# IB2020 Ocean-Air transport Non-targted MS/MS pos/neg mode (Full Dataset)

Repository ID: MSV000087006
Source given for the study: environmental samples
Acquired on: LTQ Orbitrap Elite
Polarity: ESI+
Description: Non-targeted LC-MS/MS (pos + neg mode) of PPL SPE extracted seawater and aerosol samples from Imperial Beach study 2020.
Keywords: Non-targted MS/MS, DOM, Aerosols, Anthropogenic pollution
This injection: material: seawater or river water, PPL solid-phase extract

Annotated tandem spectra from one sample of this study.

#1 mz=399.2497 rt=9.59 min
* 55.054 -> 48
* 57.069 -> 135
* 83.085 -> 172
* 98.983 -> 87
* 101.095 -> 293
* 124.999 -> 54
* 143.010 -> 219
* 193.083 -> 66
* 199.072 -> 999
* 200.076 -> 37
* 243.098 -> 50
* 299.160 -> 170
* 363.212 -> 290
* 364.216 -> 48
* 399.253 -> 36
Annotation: [M+H]+ of Tri(butoxyethyl)phosphate (C18H39O7P); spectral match. CCCCOCCOP(=O)(OCCOCCCC)OCCOCCCC. Class: Organic acids and derivatives > Organic phosphoric acids and derivatives.
Annotated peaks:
57.069 C4H9+
83.085 C6H11+
98.983 H4O4P+
101.095 C6H13O+
124.999 C2H6O4P+
143.010 C2H8O5P+
199.072 C6H16O5P+
243.098 C8H20O6P+ (loss of C10H20O)
299.160 C12H28O6P+ (loss of C6H12O)

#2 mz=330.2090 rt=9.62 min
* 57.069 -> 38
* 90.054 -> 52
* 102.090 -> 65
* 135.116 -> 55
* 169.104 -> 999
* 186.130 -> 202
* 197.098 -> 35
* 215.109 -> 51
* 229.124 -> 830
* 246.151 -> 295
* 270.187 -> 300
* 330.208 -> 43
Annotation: Ion C17H32NO3S+, likely [M+H]+ of C17H31NO3S; structure open.
Annotated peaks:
90.054 C3H8NO2+
102.090 C5H12NO+
135.116 C10H15+ (loss of C7H17NO3S)
169.104 C10H17S+ (loss of C7H15NO3)
186.130 C10H20NS+ (loss of C7H12O3)
215.109 C11H19O2S+ (loss of C6H13NO)
229.124 C12H21O2S+ (loss of C5H11NO)
246.151 C12H24NO2S+ (loss of C5H8O)
270.187 C15H28NOS+ (loss of C2H4O2)
330.208 precursor

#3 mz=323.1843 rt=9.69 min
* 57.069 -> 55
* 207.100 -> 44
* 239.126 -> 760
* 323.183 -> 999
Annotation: Best ion formula, uncertain: C18H27O5+.
Possible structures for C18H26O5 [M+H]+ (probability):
C=C1CC2(COC(=O)C(C)(C)C)CC1C(=O)CC2CC(=O)OC (6%)
COC(=O)CCCC=CCC1=CC(OC2CCCCO2)CC1=O (4%)
other (90%)
Annotated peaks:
57.069 C4H9+
207.100 C12H15O3+ (loss of C6H12O2)
239.126 C13H19O4+ (loss of C5H8O)
323.183 precursor

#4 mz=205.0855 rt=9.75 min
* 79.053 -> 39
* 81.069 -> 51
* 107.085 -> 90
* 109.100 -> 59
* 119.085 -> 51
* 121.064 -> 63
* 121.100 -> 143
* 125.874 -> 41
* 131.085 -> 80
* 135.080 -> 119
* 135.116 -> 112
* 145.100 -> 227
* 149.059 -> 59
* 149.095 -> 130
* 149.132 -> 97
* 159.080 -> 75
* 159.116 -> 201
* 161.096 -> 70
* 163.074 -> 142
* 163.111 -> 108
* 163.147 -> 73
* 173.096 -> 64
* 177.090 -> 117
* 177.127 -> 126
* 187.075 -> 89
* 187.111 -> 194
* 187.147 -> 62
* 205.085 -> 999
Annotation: The ion is C12H13O3+.
Annotated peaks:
79.053 C6H7+ (loss of C6H6O3)
81.069 C6H9+ (loss of C6H4O3)
107.085 C8H11+ (loss of C4H2O3)
119.085 C9H11+ (loss of C3H2O3)
121.064 C8H9O+ (loss of C4H4O2)
121.100 C9H13+ (loss of C3O3)
131.085 C10H11+ (loss of C2H2O3)
135.080 C9H11O+ (loss of C3H2O2)
149.059 C9H9O2+ (loss of C3H4O)
149.095 C10H13O+ (loss of C2O2)
159.080 C11H11O+ (loss of CH2O2)
161.096 C11H13O+ (loss of CO2)
163.074 C10H11O2+ (loss of C2H2O)
177.090 C11H13O2+ (loss of CO)
187.075 C12H11O2+ (loss of H2O)
205.085 precursor

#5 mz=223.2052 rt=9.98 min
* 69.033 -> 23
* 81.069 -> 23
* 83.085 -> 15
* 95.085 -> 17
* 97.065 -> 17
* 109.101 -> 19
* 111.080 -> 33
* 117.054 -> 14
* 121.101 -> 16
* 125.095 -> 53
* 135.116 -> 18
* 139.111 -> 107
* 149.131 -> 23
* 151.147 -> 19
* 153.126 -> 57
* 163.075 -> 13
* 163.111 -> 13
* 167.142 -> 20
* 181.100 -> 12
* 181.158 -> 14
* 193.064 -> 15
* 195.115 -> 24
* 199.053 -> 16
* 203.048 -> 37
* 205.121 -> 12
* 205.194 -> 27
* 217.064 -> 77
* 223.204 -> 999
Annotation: Ion C15H27O+, likely [M+H]+ of C15H26O; structure open.
Annotated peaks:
69.033 C4H5O+ (loss of C11H22)
81.069 C6H9+ (loss of C9H18O)
83.085 C6H11+ (loss of C9H16O)
95.085 C7H11+ (loss of C8H16O)
97.065 C6H9O+ (loss of C9H18)
109.101 C8H13+ (loss of C7H14O)
111.080 C7H11O+ (loss of C8H16)
121.101 C9H13+ (loss of C6H14O)
125.095 C8H13O+ (loss of C7H14)
135.116 C10H15+ (loss of C5H12O)
139.111 C9H15O+ (loss of C6H12)
149.131 C11H17+ (loss of C4H10O)
151.147 C11H19+ (loss of C4H8O)
153.126 C10H17O+ (loss of C5H10)
167.142 C11H19O+ (loss of C4H8)
181.158 C12H21O+ (loss of C3H6)
205.194 C15H25+ (loss of H2O)
223.204 precursor

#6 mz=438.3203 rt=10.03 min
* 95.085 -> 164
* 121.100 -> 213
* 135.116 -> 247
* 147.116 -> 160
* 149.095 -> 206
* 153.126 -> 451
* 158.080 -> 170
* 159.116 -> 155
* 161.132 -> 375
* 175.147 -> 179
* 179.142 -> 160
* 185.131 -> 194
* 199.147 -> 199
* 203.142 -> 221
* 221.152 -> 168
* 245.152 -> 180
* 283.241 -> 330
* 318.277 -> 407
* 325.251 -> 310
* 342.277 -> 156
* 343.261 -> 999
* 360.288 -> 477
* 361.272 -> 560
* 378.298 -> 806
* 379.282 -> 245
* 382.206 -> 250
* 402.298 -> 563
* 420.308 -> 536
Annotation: The ion is C25H44NO5+.
Annotated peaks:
95.085 C7H11+
121.100 C9H13+
135.116 C10H15+
147.116 C11H15+
149.095 C10H13O+
153.126 C10H17O+
158.080 C7H12NO3+
159.116 C12H15+
161.132 C12H17+
175.147 C13H19+
179.142 C12H19O+
185.131 C14H17+
199.147 C15H19+
203.142 C14H19O+
221.152 C14H21O2+
318.277 C21H36NO+ (loss of C4H8O4)
325.251 C23H33O+ (loss of C2H11NO4)
342.277 C23H36NO+ (loss of C2H8O4)
343.261 C23H35O2+ (loss of C2H9NO3)
360.288 C23H38NO2+ (loss of C2H6O3)
361.272 C23H37O3+ (loss of C2H7NO2)
378.298 C23H40NO3+ (loss of C2H4O2)
379.282 C23H39O4+ (loss of C2H5NO)
402.298 C25H40NO3+ (loss of 2 H2O)
420.308 C25H42NO4+ (loss of H2O)

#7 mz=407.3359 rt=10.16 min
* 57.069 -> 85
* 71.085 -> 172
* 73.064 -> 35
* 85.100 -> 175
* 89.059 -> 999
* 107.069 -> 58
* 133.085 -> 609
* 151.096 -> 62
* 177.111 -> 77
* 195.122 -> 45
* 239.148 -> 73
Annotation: C22H46O6, seen as [M+H]+. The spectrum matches Laureth-5, CCCCCCCCCCCCOCCOCCOCCOCCOCCO (MSI level 2). Chain isomers are possible. (Organooxygen compounds).
Annotated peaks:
57.069 C4H9+
71.085 C5H11+
73.064 C4H9O+
85.100 C6H13+
151.096 C6H15O4+
195.122 C8H19O5+
239.148 C10H23O6+ (loss of C12H24)

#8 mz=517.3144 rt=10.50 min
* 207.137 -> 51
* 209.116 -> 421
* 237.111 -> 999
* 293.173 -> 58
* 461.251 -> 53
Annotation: Ion C30H45O7+, likely [M+H]+ of C30H44O7; structure open.
Annotated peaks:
207.137 C13H19O2+
209.116 C12H17O3+
237.111 C13H17O4+
293.173 C17H25O4+
461.251 C26H37O7+ (loss of C4H8)

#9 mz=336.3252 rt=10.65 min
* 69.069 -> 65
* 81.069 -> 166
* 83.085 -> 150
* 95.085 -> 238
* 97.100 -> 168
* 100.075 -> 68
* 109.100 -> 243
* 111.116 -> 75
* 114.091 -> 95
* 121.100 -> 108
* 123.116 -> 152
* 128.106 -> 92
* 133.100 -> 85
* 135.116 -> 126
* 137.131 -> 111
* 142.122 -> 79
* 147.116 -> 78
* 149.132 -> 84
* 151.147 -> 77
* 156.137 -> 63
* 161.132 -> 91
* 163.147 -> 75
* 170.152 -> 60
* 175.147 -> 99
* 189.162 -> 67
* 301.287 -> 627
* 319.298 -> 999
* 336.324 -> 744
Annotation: The ion is C22H42NO+.
Annotated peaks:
69.069 C5H9+
81.069 C6H9+
83.085 C6H11+
95.085 C7H11+
97.100 C7H13+
100.075 C5H10NO+
109.100 C8H13+
111.116 C8H15+
114.091 C6H12NO+
121.100 C9H13+
123.116 C9H15+
128.106 C7H14NO+
133.100 C10H13+
135.116 C10H15+
137.131 C10H17+ (loss of C12H25NO)
142.122 C8H16NO+ (loss of C14H26)
147.116 C11H15+ (loss of C11H27NO)
149.132 C11H17+ (loss of C11H25NO)
151.147 C11H19+ (loss of C11H23NO)
156.137 C9H18NO+ (loss of C13H24)
161.132 C12H17+ (loss of C10H25NO)
163.147 C12H19+ (loss of C10H23NO)
170.152 C10H20NO+ (loss of C12H22)
175.147 C13H19+ (loss of C9H23NO)
301.287 C22H37+ (loss of H2O + NH3)
319.298 C22H39O+ (loss of NH3)
336.324 precursor

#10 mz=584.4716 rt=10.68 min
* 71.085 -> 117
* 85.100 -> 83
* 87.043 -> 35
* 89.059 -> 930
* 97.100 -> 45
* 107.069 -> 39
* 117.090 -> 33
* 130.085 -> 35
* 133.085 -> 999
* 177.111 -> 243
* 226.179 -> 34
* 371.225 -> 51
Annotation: Ion C30H66NO9+, likely [M+NH4]+ of C30H62O9; structure open. Class: Organooxygen compounds.
Possible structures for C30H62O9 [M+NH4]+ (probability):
CCCCCCCCCCCCCCOCCOCCOCCOCCOCCOCCOCCOCCO (53%)
other (47%)
Annotated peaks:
71.085 C5H11+
85.100 C6H13+
89.059 C4H9O2+
97.100 C7H13+
133.085 C6H13O3+
177.111 C8H17O4+
371.225 C16H35O9+

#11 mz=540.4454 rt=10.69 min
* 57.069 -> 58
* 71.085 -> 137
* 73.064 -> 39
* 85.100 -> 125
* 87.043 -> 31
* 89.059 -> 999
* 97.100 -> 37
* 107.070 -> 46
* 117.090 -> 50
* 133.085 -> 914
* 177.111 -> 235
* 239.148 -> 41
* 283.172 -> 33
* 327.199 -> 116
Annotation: Ion C28H62NO8+, likely [M+NH4]+ of C28H58O8; structure open. Class: Organooxygen compounds.
Possible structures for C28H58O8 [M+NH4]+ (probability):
CCCCCCCCCCCCCCOCCOCCOCCOCCOCCOCCOCCO (53%)
other (47%)
Annotated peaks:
57.069 C4H9+
71.085 C5H11+
85.100 C6H13+
107.070 C4H11O3+
117.090 C6H13O2+
239.148 C10H23O6+
327.199 C14H31O8+

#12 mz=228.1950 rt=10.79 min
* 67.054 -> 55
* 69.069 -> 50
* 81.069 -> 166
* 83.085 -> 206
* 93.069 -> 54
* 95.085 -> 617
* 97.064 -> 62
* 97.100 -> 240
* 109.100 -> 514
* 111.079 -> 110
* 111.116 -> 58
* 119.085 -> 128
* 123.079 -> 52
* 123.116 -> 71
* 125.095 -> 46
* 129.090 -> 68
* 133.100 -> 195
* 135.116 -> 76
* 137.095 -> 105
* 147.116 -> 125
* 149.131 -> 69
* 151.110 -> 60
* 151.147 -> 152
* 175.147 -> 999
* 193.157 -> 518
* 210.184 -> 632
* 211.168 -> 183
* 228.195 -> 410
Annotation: The ion is C13H26NO2+. Class: Fatty Acyls.
Annotated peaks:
67.054 C5H7+ (loss of C8H19NO2)
69.069 C5H9+ (loss of C8H17NO2)
81.069 C6H9+ (loss of C7H17NO2)
83.085 C6H11+ (loss of C7H15NO2)
93.069 C7H9+ (loss of C6H17NO2)
95.085 C7H11+ (loss of C6H15NO2)
97.064 C6H9O+ (loss of C7H17NO)
97.100 C7H13+ (loss of C6H13NO2)
109.100 C8H13+ (loss of C5H13NO2)
111.079 C7H11O+ (loss of C6H15NO)
111.116 C8H15+ (loss of C5H11NO2)
119.085 C9H11+ (loss of C4H15NO2)
123.079 C8H11O+ (loss of C5H15NO)
123.116 C9H15+ (loss of C4H11NO2)
125.095 C8H13O+ (loss of C5H13NO)
129.090 C7H13O2+ (loss of C6H13N)
133.100 C10H13+ (loss of C3H13NO2)
135.116 C10H15+ (loss of C3H11NO2)
147.116 C11H15+ (loss of C2H11NO2)
149.131 C11H17+ (loss of C2H9NO2)
151.110 C10H15O+ (loss of C3H11NO)
151.147 C11H19+ (loss of C2H7NO2)
175.147 C13H19+ (loss of 2 H2O + NH3)
193.157 C13H21O+ (loss of H2O + NH3)
210.184 C13H24NO+ (loss of H2O)
211.168 C13H23O2+ (loss of NH3)
228.195 precursor

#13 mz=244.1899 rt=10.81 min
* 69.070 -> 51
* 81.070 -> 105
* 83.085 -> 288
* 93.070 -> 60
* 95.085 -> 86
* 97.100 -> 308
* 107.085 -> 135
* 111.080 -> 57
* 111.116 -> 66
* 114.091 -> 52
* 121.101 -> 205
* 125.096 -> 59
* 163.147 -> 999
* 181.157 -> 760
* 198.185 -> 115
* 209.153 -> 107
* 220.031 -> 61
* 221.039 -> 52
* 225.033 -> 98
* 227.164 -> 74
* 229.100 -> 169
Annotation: The ion is C13H26NO3+.
Annotated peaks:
69.070 C5H9+ (loss of C8H17NO3)
81.070 C6H9+ (loss of C7H17NO3)
83.085 C6H11+ (loss of C7H15NO3)
93.070 C7H9+ (loss of C6H17NO3)
95.085 C7H11+ (loss of C6H15NO3)
97.100 C7H13+ (loss of C6H13NO3)
107.085 C8H11+ (loss of C5H15NO3)
111.080 C7H11O+ (loss of C6H15NO2)
111.116 C8H15+ (loss of C5H11NO3)
114.091 C6H12NO+ (loss of C7H14O2)
121.101 C9H13+ (loss of C4H13NO3)
125.096 C8H13O+ (loss of C5H13NO2)
163.147 C12H19+ (loss of CH7NO3)
181.157 C12H21O+ (loss of CH5NO2)
209.153 C13H21O2+ (loss of H2O + NH3)
227.164 C13H23O3+ (loss of NH3)

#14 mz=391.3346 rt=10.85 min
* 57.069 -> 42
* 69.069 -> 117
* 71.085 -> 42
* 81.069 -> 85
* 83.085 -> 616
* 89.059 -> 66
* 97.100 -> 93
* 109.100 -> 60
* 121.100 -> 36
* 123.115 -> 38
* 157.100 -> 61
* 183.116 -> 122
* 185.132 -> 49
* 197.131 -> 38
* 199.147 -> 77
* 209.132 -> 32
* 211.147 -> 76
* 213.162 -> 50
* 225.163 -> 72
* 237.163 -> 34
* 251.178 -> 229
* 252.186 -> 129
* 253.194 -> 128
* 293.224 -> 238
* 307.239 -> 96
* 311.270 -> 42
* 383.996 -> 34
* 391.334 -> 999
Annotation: The ion is C29H43+. Class: Steroids and steroid derivatives.
Possible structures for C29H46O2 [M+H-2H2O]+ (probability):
CCC(C=CC(C)C1CC=C2C3=C(CCC21C)C1(C)CCC(O)CC1(O)CC3)C(C)C (10%)
other (90%)
Annotated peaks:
57.069 C4H9+
69.069 C5H9+
71.085 C5H11+
81.069 C6H9+
83.085 C6H11+
97.100 C7H13+
109.100 C8H13+
121.100 C9H13+
123.115 C9H15+
157.100 C12H13+
183.116 C14H15+
185.132 C14H17+
197.131 C15H17+ (loss of C14H26)
199.147 C15H19+ (loss of C14H24)
211.147 C16H19+ (loss of C13H24)
213.162 C16H21+ (loss of C13H22)
225.163 C17H21+ (loss of C12H22)
237.163 C18H21+ (loss of C11H22)
251.178 C19H23+ (loss of C10H20)
252.186 C19H24+•
253.194 C19H25+ (loss of C10H18)
293.224 C22H29+ (loss of C7H14)
307.239 C23H31+ (loss of C6H12)
311.270 C23H35+ (loss of C6H8)
391.334 precursor

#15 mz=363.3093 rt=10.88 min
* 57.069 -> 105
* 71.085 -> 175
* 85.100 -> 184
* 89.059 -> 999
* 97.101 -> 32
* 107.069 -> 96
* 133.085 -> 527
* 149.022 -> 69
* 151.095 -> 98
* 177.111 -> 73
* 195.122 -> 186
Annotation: Level 2: 3,6,9,12-Tetraoxatetracosan-1-ol | C20H42O5 | [M+H]+ | CCCCCCCCCCCCOCCOCCOCCOCCO Chain, branch and double-bond positions are not determined.
Annotated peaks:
57.069 C4H9+
71.085 C5H11+
85.100 C6H13+
97.101 C7H13+
107.069 C4H11O3+
151.095 C6H15O4+
195.122 C8H19O5+ (loss of C12H24)

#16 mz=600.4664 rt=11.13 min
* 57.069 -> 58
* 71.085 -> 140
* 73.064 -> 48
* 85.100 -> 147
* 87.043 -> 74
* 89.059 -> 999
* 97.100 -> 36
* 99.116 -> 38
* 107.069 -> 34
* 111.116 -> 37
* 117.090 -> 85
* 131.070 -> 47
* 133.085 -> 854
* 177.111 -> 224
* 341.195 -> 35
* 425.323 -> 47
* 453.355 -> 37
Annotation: C30H62O10, seen as [M+NH4]+. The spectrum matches Polidocanol, CCCCCCCCCCCCOCCOCCOCCOCCOCCOCCOCCOCCOCCO (MSI level 2). Chain, branch and double-bond positions are not determined. (Organic oxygen compounds / Organooxygen compounds).
Annotated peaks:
57.069 C4H9+
71.085 C5H11+
73.064 C4H9O+
85.100 C6H13+
87.043 C4H7O2+
89.059 C4H9O2+
97.100 C7H13+
99.116 C7H15+
107.069 C4H11O3+
111.116 C8H15+
117.090 C6H13O2+
131.070 C6H11O3+
133.085 C6H13O3+
177.111 C8H17O4+

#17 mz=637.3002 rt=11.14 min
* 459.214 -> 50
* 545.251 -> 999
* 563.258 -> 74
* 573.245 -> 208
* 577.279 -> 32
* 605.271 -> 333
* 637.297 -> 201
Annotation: Ion C37H41N4O6+, likely [M+H]+ of C37H40N4O6; structure open. Class: Tetrapyrroles and derivatives.
Possible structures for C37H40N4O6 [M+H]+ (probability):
C=Cc1c(C)c2cc3nc(c(CC(=O)OC)c4nc(cc5[nH]c(cc1[nH]2)c(C)c5CC)C(C)=C4C(=O)OC)C(=CCC(=O)OC)C3C (26%)
C=Cc1c(C)c2cc3nc(c(CCC(=O)OC)c4nc(cc5[nH]c(cc1[nH]2)c(C)c5CC)C(C)=C4C(=O)OC)C(CCC(=O)O)=C3C (3%)
other (71%)
Annotated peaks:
545.251 C34H33N4O3+ (loss of C3H8O3)
573.245 C35H33N4O4+ (loss of C2H8O2)
605.271 C36H37N4O5+ (loss of CH4O)
637.297 precursor

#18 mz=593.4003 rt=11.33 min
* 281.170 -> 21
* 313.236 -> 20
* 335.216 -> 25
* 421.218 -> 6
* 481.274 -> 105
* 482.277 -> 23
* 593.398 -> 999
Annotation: Ion C32H58NaO8+, likely [M+Na]+ of C32H58O8; structure open. Class: Fatty Acyls.
Annotated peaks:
281.170 C14H26NaO4+
313.236 C18H33O4+
335.216 C18H32NaO4+
421.218 C21H34NaO7+ (loss of C11H24O)
481.274 C24H42NaO8+ (loss of C8H16)
593.398 precursor

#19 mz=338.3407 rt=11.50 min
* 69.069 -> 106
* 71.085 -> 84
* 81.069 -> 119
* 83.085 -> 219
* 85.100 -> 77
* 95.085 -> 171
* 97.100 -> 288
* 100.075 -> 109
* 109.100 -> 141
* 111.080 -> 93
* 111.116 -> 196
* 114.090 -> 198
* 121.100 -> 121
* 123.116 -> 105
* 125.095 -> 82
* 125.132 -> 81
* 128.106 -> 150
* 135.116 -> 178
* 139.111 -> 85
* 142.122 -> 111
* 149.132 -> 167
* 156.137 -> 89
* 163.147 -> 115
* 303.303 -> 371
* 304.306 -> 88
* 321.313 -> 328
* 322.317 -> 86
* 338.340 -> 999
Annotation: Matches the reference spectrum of FA 22:1 amide: C22H43NO, ion [M+H]+. The chain is known only by its carbons and double bonds.
Annotated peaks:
69.069 C5H9+
71.085 C5H11+
81.069 C6H9+
83.085 C6H11+
85.100 C6H13+
95.085 C7H11+
97.100 C7H13+
100.075 C5H10NO+
109.100 C8H13+
111.080 C7H11O+
111.116 C8H15+
114.090 C6H12NO+
121.100 C9H13+
123.116 C9H15+
125.095 C8H13O+
125.132 C9H17+
128.106 C7H14NO+
135.116 C10H15+
139.111 C9H15O+ (loss of C13H29N)
142.122 C8H16NO+ (loss of C14H28)
149.132 C11H17+ (loss of C11H27NO)
156.137 C9H18NO+ (loss of C13H26)
163.147 C12H19+ (loss of C10H25NO)
303.303 C22H39+ (loss of H2O + NH3)
321.313 C22H41O+ (loss of NH3)
338.340 precursor

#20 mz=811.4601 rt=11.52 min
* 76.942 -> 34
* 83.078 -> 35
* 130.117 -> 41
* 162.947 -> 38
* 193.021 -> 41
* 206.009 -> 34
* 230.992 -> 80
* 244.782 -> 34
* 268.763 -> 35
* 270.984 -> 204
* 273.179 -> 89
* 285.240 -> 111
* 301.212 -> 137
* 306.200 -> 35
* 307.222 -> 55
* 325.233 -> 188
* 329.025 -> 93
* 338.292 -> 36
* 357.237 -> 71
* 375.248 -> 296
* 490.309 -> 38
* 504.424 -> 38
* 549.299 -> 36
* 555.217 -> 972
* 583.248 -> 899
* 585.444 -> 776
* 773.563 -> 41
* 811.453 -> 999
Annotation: Unassigned.
